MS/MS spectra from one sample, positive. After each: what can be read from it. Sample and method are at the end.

{"id": "F1", "parentMz": 245.1237, "z": "1+", "ms2": [[70.0649, 0.100, "C4H8N+ loss of C5H9N3O4"], [86.0960, 1.000, "C5H12N+ loss of C4H5N3O4"], [86.8712, 0.085], [89.0703, 0.082, "C3H9N2O+ loss of C6H8N2O3"], [156.0766, 0.080, "C6H10N3O2+ loss of C3H7NO2"], [157.0602, 0.137, "C6H9N2O3+ loss of C3H8N2O"], [171.0757, 0.128, "C7H11N2O3+ loss of C2H6N2O"], [186.1117, 0.118]]}
-> Ion C9H17N4O4+, likely [M+H]+ of C9H16N4O4; structure open. Likely class: Carboxylic acids and derivatives. RT = 4.9 min Collision energy 35.

{"id": "F2", "parentMz": 104.1067, "z": "1+", "ms2": [[58.0649, 0.326, "C3H8N+ loss of C2H6O"], [60.0804, 0.748, "C3H10N+ loss of C2H4O"], [93.8571, 0.129], [104.1065, 1.000, "C5H14NO+ (precursor)"]]}
-> Composition C5H14NO+; not identified further. Likely class: Organonitrogen compounds. May be an in-source fragment. RT = 5.0 min Collision energy 35.

{"id": "F3", "parentMz": 297.1550, "z": "1+", "ms2": [[70.0647, 1.000, "C4H8N+"], [98.0596, 0.205, "C5H8NO+ loss of C8H13N3O3"], [115.0860, 0.388, "C5H11N2O+ loss of C8H10N2O3"], [126.0543, 0.101, "C6H8NO2+ loss of C7H13N3O2"], [165.0652, 0.109, "C8H9N2O2+ loss of C5H12N2O2"], [167.0808, 0.178, "C8H11N2O2+ loss of C5H10N2O2"], [200.1216, 0.078], [252.0969, 0.132, "C11H14N3O4+ loss of C2H7N"], [279.1444, 0.207, "C13H19N4O3+ loss of H2O"], [279.2307, 0.078]]}
-> Ion C13H21N4O4+, likely [M+H]+ of C13H20N4O4; structure open. RT = 5.0 min Collision energy 35.
Possible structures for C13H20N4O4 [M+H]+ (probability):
0.13 NC(=O)C1CCCN1C(=O)CNC(=O)C1CCCN1C=O (in silico)
0.04 CC(NC(=O)C1CCC(=O)N1)C(=O)N1CCCC1C(N)=O
0.83 none of these

{"id": "F4", "parentMz": 179.1172, "z": "1+", "ms2": [[52.0142, 0.033], [55.9117, 0.039], [73.0280, 0.032], [105.0693, 1.000, "C8H9+ loss of C2H6N2O"], [106.1035, 0.029], [122.0958, 0.295, "C8H12N+ loss of C2H3NO"], [124.0269, 0.039], [136.0214, 0.034], [164.0395, 0.047], [179.1171, 0.089, "C10H15N2O+ (precursor)"]]}
-> Composition C10H15N2O+; not identified further. RT = 5.1 min Collision energy 35.

{"id": "F5", "parentMz": 325.1496, "z": "1+", "ms2": [[59.0601, 0.908, "C2H7N2+"], [63.9646, 0.318], [98.0597, 0.983, "C5H8NO+"], [102.0908, 0.748, "C5H12NO+"], [105.9669, 0.332], [125.1602, 0.319], [126.0543, 0.700, "C6H8NO2+ loss of C8H13N3O3"], [129.8787, 0.412], [153.8029, 0.352], [164.0984, 0.414], [176.1274, 0.647, "C8H18NO3+ loss of C6H3N3O2"], [182.1647, 0.372], [197.0910, 1.000, "C9H13N2O3+ loss of C5H8N2O2"], [254.1128, 0.819, "C11H16N3O4+ loss of C3H5NO"], [274.2885, 0.387]]}
-> Composition C14H21N4O5+; not identified further. RT = 5.2 min Collision energy 35.

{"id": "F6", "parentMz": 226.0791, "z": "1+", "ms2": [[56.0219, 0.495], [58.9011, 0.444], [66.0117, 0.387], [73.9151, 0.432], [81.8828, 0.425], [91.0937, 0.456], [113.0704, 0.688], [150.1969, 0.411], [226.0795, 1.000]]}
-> No annotation. RT = 5.3 min Collision energy 35.

{"id": "F7", "parentMz": 298.1387, "z": "1+", "ms2": [[62.9942, 0.127], [69.0236, 0.106], [72.0804, 1.000, "C4H10N+"], [86.0595, 0.116, "C4H8NO+"], [87.0438, 0.230, "C4H7O2+"], [114.0543, 0.351, "C5H8NO2+ loss of C8H12N2O3"], [142.0493, 0.431, "C6H8NO3+ loss of C7H12N2O2"], [142.1546, 0.111]]}
-> Composition C13H20N3O5+; not identified further. RT = 5.4 min Collision energy 35.

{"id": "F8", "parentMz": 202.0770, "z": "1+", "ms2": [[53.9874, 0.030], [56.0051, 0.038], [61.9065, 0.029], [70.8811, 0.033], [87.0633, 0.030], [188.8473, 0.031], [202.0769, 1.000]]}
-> Unknown. RT = 5.4 min Collision energy 35.

{"id": "F9", "parentMz": 268.1032, "z": "1+", "ms2": [[96.0728, 0.024], [136.0612, 1.000, "C5H6N5+ loss of C5H8O4"], [231.2157, 0.020], [243.8834, 0.022]]}
-> Composition C10H14N5O4+; not identified further. RT = 5.5 min Collision energy 35.
Possible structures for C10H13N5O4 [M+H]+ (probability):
0.34 Adenosine, Nc1ncnc2c1ncn2C1OC(CO)C(O)C1O
0.06 2-(hydroxymethyl)-5-(2-imino-1H-purin-9-yl)oxolane-3,4-diol, N=c1nc2c(c[nH]1)ncn2C1OC(CO)C(O)C1O
0.60 none of these

{"id": "F10", "parentMz": 110.0709, "z": "1+", "ms2": [[53.9793, 0.051], [56.9595, 0.051], [68.0491, 0.458, "C4H6N+ loss of CH2N2"], [78.1115, 0.046], [93.0443, 1.000, "C5H5N2+ loss of NH3"], [93.0804, 0.049], [98.8765, 0.046], [110.0707, 0.487, "C5H8N3+ (precursor)"]]}
-> Ion C5H8N3+, likely [M+H]+ of C5H7N3; structure open. RT = 5.6 min Collision energy 35.
Possible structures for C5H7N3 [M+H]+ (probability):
0.11 2-amino-4-methylpyrimidine, Cc1ccnc(N)n1
0.04 3,4-diaminopyridine, N=c1cc[nH]cc1N
0.03 2,3-Diaminopyridine, Nc1cccnc1N
0.03 2,4-diaminopyridine, Nc1ccnc(N)c1
0.79 none of these

{"id": "F11", "parentMz": 269.0618, "z": "1+", "ms2": [[70.0648, 0.139, "C4H8N+ loss of C4H9NO4S2"], [85.0103, 0.101, "C4H5S+ loss of C4H12N2O4S"], [87.0259, 0.293, "C4H7S+ loss of C4H10N2O4S"], [90.9941, 0.049], [92.0160, 0.095, "C2H6NOS+ loss of C6H11NO3S"], [115.0207, 1.000, "C5H7OS+ loss of C3H10N2O3S"], [115.0861, 0.060, "C5H11N2O+ loss of C3H6O3S2"], [125.9226, 0.061], [143.0157, 0.067, "C6H7O2S+ loss of C2H10N2O2S"], [160.0421, 0.383, "C6H10NO2S+ loss of C2H7NO2S"], [246.8329, 0.054]]}
-> Level 4: C8H16N2O4S2 | [M+H]+. RT = 5.6 min Collision energy 35.

{"id": "F12", "parentMz": 194.1283, "z": "1+", "ms2": [[58.0648, 0.027, "C3H8N+ loss of C7H8N2O"], [70.0647, 0.468, "C4H8N+ loss of C6H8N2O"], [97.0754, 0.334, "C5H9N2+ loss of C5H7NO"], [107.0485, 0.070, "C7H7O+ loss of C3H9N3"], [125.0705, 0.016], [135.0433, 0.142], [166.1330, 0.053, "C9H16N3+ loss of CO"], [177.1017, 0.019, "C10H13N2O+ loss of NH3"], [192.1671, 0.013], [194.1279, 1.000, "C10H16N3O+ (precursor)"]]}
-> Composition C10H16N3O+; not identified further. RT = 5.8 min Collision energy 35.

{"id": "F13", "parentMz": 158.1171, "z": "1+", "ms2": [[70.0648, 0.098, "C4H8N+ loss of C4H8O2"], [82.0647, 0.315, "C5H8N+ loss of C3H8O2"], [98.0961, 0.060, "C6H12N+ loss of C2H4O2"], [100.0752, 1.000, "C5H10NO+ loss of C3H6O"], [117.0647, 0.049], [140.1065, 0.094, "C8H14NO+ loss of H2O"], [158.1170, 0.104, "C8H16NO2+ (precursor)"]]}
-> Ion C8H16NO2+, likely [M+H]+ of C8H15NO2; structure open. RT = 5.8 min Collision energy 35.

{"id": "F14", "parentMz": 228.1699, "z": "1+", "ms2": [[57.0695, 0.111, "C4H9+ loss of C7H13N3O2"], [70.0647, 1.000, "C4H8N+ loss of C7H14N2O2"], [72.0805, 0.091, "C4H10N+ loss of C7H12N2O2"], [97.0392, 0.082, "C4H5N2O+ loss of C7H17NO"], [122.0161, 0.079], [168.8001, 0.081], [169.1327, 0.302, "C9H17N2O+ loss of C2H5NO"], [197.1275, 0.126, "C10H17N2O2+ loss of CH5N"]]}
-> Ion C11H22N3O2+, likely [M+H]+ of C11H21N3O2; structure open. Likely class: Carboxylic acids and derivatives. RT = 5.8 min Collision energy 35.
Possible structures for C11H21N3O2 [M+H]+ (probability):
0.15 CNC(=O)C(NC(=O)C1CCCN1)C(C)C (in silico)
0.85 none of these

{"id": "F15", "parentMz": 116.0815, "z": "1+", "ms2": [[55.0089, 0.090], [56.0491, 1.000, "C3H6N+ loss of CH4N2O"], [70.0647, 0.284], [72.0553, 0.105], [74.0596, 0.243, "C3H8NO+ loss of CH2N2"], [86.0708, 0.186, "C3H8N3+ loss of CH2O"], [116.0812, 0.583, "C4H10N3O+ (precursor)"]]}
-> Ion C4H10N3O+, likely [M+H]+ of C4H9N3O; structure open. RT = 5.8 min Collision energy 35.

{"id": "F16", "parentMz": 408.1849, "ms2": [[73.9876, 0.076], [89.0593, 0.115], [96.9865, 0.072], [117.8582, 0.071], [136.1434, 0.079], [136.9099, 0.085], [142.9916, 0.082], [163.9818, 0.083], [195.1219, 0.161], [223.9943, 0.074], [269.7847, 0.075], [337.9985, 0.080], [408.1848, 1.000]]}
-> No confident match or formula. RT = 5.9 min Collision energy 35.

{"id": "F17", "parentMz": 142.0971, "z": "1+", "ms2": [[60.0614, 0.077], [82.0646, 0.145, "C5H8N+ loss of CH4N2O"], [96.0550, 0.092, "C4H6N3+ loss of C2H6O"], [100.0752, 0.528, "C5H10NO+ loss of CH2N2"], [124.0864, 0.417, "C6H10N3+ loss of H2O"], [142.0969, 1.000, "C6H12N3O+ (precursor)"]]}
-> Ion C6H12N3O+, likely [M+H]+ of C6H11N3O; structure open. RT = 5.9 min Collision energy 35.

{"id": "F18", "parentMz": 120.0552, "z": "1+", "ms2": [[55.9958, 0.027], [66.0335, 0.035, "C4H4N+ loss of C2H2N2"], [93.0444, 0.052, "C5H5N2+ loss of HCN"], [93.9123, 0.033], [120.0551, 1.000, "C6H6N3+ (precursor)"]]}
-> Ion C6H6N3+, likely [M+H]+ of C6H5N3; structure open. RT = 5.9 min Collision energy 35.
Possible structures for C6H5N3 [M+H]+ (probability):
0.28 7H-pyrrolo[2,3-d]pyrimidine, c1ncc2cc[nH]c2n1
0.09 3-aminopyridine-2-carbonitrile, N#Cc1ncccc1N
0.05 imidazo[1,2-a]pyrazine, c1cn2ccnc2cn1
0.58 none of these

{"id": "F19", "parentMz": 176.1025, "z": "1+", "ms2": [[56.0491, 0.409, "C3H6N+ loss of C3H8N2O3"], [82.0282, 0.084, "C4H4NO+ loss of C2H10N2O2"], [84.0439, 1.000, "C4H6NO+ loss of C2H8N2O2"], [85.0281, 0.127, "C4H5O2+ loss of C2H9N3O"], [98.9072, 0.077], [99.0435, 0.122, "C5H7O2+ loss of CH7N3O"], [102.0546, 0.092, "C4H8NO2+ loss of C2H6N2O"], [102.0656, 0.220, "C3H8N3O+ loss of C3H6O2"], [116.0487, 0.073], [116.0700, 0.144, "C5H10NO2+ loss of CH4N2O"], [117.0539, 0.324, "C5H9O3+ loss of CH5N3"], [118.0857, 0.096, "C5H12NO2+ loss of CH2N2O"], [123.0160, 0.073], [139.1519, 0.081], [159.0756, 0.247, "C6H11N2O3+ loss of NH3"], [176.1020, 0.459, "C6H14N3O3+ (precursor)"]]}
-> Ion C6H14N3O3+, likely [M+H]+ of C6H13N3O3; structure open. Likely class: Carboxylic acids and derivatives. RT = 6.0 min Collision energy 35.
Possible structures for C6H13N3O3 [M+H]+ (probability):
0.13 COC(=O)CC(O)CN=C(N)N (in silico)
0.87 none of these

{"id": "F20", "parentMz": 130.0970, "z": "1+", "ms2": [[60.0553, 0.056], [70.0648, 1.000, "C4H8N+ loss of CH4N2O"], [71.0487, 0.094, "C4H7O+ loss of CH5N3"], [88.1116, 0.010], [112.0864, 0.064, "C5H10N3+ loss of H2O"], [130.0969, 0.073, "C5H12N3O+ (precursor)"]]}
-> Ion C5H12N3O+, likely [M+H]+ of C5H11N3O; structure open. RT = 6.2 min Collision energy 35.
Possible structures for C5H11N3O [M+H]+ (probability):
0.30 4-guanidinobutanal, N=C(N)NCCCC=O
0.15 2-hydroxypyrrolidine-1-carboximidamide, N=C(N)N1CCCC1O
0.55 none of these

{"id": "F21", "parentMz": 258.1441, "z": "1+", "ms2": [[70.0647, 1.000, "C4H8N+ loss of C7H12N2O4"], [78.0263, 0.046], [87.0368, 0.035], [141.1017, 0.201, "C7H13N2O+ loss of C4H7NO3"], [161.0916, 0.050, "C6H13N2O3+ loss of C5H7NO"], [169.0966, 0.101, "C8H13N2O2+ loss of C3H7NO2"]]}
-> Ion C11H20N3O4+, likely [M+H]+ of C11H19N3O4; structure open. Likely class: Carboxylic acids and derivatives. RT = 6.3 min Collision energy 35.
Possible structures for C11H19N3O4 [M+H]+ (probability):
0.46 Pro-Ala-Ala, CC(NC(=O)C(C)NC(=O)C1CCCN1)C(=O)O
0.54 none of these

{"id": "F22", "parentMz": 169.1079, "z": "1+", "ms2": [[63.9346, 0.028], [68.0492, 0.115, "C4H6N+ loss of C3H7N3O"], [85.0813, 0.036], [97.0423, 0.033], [110.0707, 1.000, "C5H8N3+ loss of C2H5NO"], [127.9682, 0.026], [128.0815, 0.033], [169.1076, 0.206, "C7H13N4O+ (precursor)"]]}
-> Ion C7H13N4O+, likely [M+H]+ of C7H12N4O; structure open. RT = 6.5 min Collision energy 35.

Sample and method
Source: Homo sapiens
Instrument: Obitrap ID-X Tribrid
Method: HILIC, positive ESI, metabolomics
Time: 834 days post-mortem
Decomposition stage: Skeletonised
Clinical group: deceased body donor
Material: tibial bone
Project: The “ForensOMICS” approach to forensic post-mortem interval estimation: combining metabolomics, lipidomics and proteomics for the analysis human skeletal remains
